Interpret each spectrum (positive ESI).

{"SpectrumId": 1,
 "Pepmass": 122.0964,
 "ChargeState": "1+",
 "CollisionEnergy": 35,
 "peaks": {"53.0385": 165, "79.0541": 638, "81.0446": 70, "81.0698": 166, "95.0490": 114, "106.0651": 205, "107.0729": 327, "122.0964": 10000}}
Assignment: Ion C8H12N+, likely [M+H]+ of C8H11N; structure open. Likely class: Pyridines and derivatives. Eluted at 13.5 min.
Candidates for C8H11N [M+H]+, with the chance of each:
- 2,4,6-Trimethylpyridine, Cc1cc(C)nc(C)c1: 0.41
- 2,3,6-trimethylpyridine, Cc1ccc(C)c(C)n1: 0.06
- other: 0.53
Peaks:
- 122.0964 C8H12N+ precursor
- 107.0729 C7H9N+•
- 106.0651 C7H8N+ loss of CH4
- 81.0698 C6H9+ loss of C2H3N
- 79.0541 C6H7+ loss of C2H5N
- 53.0385 C4H5+ loss of C4H7N

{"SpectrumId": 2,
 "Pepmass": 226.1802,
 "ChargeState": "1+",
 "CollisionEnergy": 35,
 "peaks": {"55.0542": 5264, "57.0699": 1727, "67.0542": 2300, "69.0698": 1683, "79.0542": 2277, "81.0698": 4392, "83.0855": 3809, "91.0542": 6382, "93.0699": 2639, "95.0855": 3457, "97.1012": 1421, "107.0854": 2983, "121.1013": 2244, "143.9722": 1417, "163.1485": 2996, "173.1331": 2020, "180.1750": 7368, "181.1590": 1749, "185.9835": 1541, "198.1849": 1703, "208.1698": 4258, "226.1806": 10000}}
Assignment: The ion is C13H24NO2+. Eluted at 13.5 min.
Peaks:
- 226.1806 C13H24NO2+ precursor
- 208.1698 C13H22NO+ loss of H2O
- 198.1849 C12H24NO+ loss of CO
- 181.1590 C12H21O+ loss of CH3NO
- 180.1750 C12H22N+ loss of CH2O2
- 173.1331 C13H17+ loss of 2 H2O + NH3
- 163.1485 C12H19+ loss of CH5NO2
- 121.1013 C9H13+ loss of C4H11NO2
- 107.0854 C8H11+ loss of C5H13NO2
- 97.1012 C7H13+ loss of C6H11NO2
- 95.0855 C7H11+ loss of C6H13NO2
- 93.0699 C7H9+ loss of C6H15NO2
- 91.0542 C7H7+ loss of C6H17NO2
- 83.0855 C6H11+ loss of C7H13NO2
- 81.0698 C6H9+ loss of C7H15NO2
- 79.0542 C6H7+ loss of C7H17NO2
- 69.0698 C5H9+ loss of C8H15NO2
- 67.0542 C5H7+ loss of C8H17NO2
- 57.0699 C4H9+ loss of C9H15NO2
- 55.0542 C4H7+ loss of C9H17NO2

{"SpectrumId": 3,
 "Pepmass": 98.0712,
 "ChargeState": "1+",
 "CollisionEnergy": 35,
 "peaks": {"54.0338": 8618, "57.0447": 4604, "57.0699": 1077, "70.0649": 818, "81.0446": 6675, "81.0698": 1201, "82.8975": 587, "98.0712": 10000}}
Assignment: The ion is C4H8N3+. Eluted at 13.5 min.
Peaks:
- 98.0712 C4H8N3+ precursor
- 81.0446 C4H5N2+ loss of NH3
- 57.0447 C2H5N2+ loss of C2H3N
- 54.0338 C3H4N+ loss of CH4N2

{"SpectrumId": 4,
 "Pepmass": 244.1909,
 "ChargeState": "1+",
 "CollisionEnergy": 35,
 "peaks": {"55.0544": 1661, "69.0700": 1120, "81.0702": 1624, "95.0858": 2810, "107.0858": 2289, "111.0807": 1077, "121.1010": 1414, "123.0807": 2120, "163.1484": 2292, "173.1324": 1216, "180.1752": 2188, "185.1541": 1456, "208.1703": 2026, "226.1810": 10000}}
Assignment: Ion C13H26NO3+, likely [M+H]+ of C13H25NO3; structure open. Eluted at 13.5 min.
Peaks:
- 226.1810 C13H24NO2+ loss of H2O
- 208.1703 C13H22NO+ loss of 2 H2O
- 185.1541 C11H21O2+ loss of C2H5NO
- 180.1752 C12H22N+ loss of CH2O2 + H2O
- 173.1324 C13H17+ loss of H9NO3
- 163.1484 C12H19+ loss of CH7NO3
- 123.0807 C8H11O+ loss of C5H15NO2
- 121.1010 C9H13+ loss of C4H13NO3
- 111.0807 C7H11O+ loss of C6H15NO2
- 107.0858 C8H11+ loss of C5H15NO3
- 95.0858 C7H11+ loss of C6H15NO3
- 81.0702 C6H9+ loss of C7H17NO3
- 69.0700 C5H9+ loss of C8H17NO3
- 55.0544 C4H7+ loss of C9H19NO3

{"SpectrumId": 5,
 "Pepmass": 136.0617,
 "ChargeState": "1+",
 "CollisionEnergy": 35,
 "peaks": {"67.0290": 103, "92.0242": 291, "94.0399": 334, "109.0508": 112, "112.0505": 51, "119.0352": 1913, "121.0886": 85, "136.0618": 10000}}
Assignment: Adenine, C5H5N5, [M+H]+, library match (level 2). SMILES n1c[nH]c2ncnc(N)c12. Class: Organoheterocyclic compounds / Imidazopyrimidines. Eluted at 13.5 min.
Peaks:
- 136.0618 C5H6N5+ precursor
- 119.0352 C5H3N4+ loss of NH3
- 109.0508 C4H5N4+ loss of HCN
- 94.0399 C4H4N3+ loss of CH2N2
- 92.0242 C4H2N3+ loss of CH4N2
- 67.0290 C3H3N2+ loss of C2H3N3

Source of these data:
Species: Homo sapiens
Acquired on: Thermo Orbitrap Fusion Lumos Tribrid
This injection: clinical group: leukemia; material: pre-infusion CD19 CAR-T cells; method: HILIC positive mode; outcome: Short term responders; sample source: CAR-T cells
Dataset: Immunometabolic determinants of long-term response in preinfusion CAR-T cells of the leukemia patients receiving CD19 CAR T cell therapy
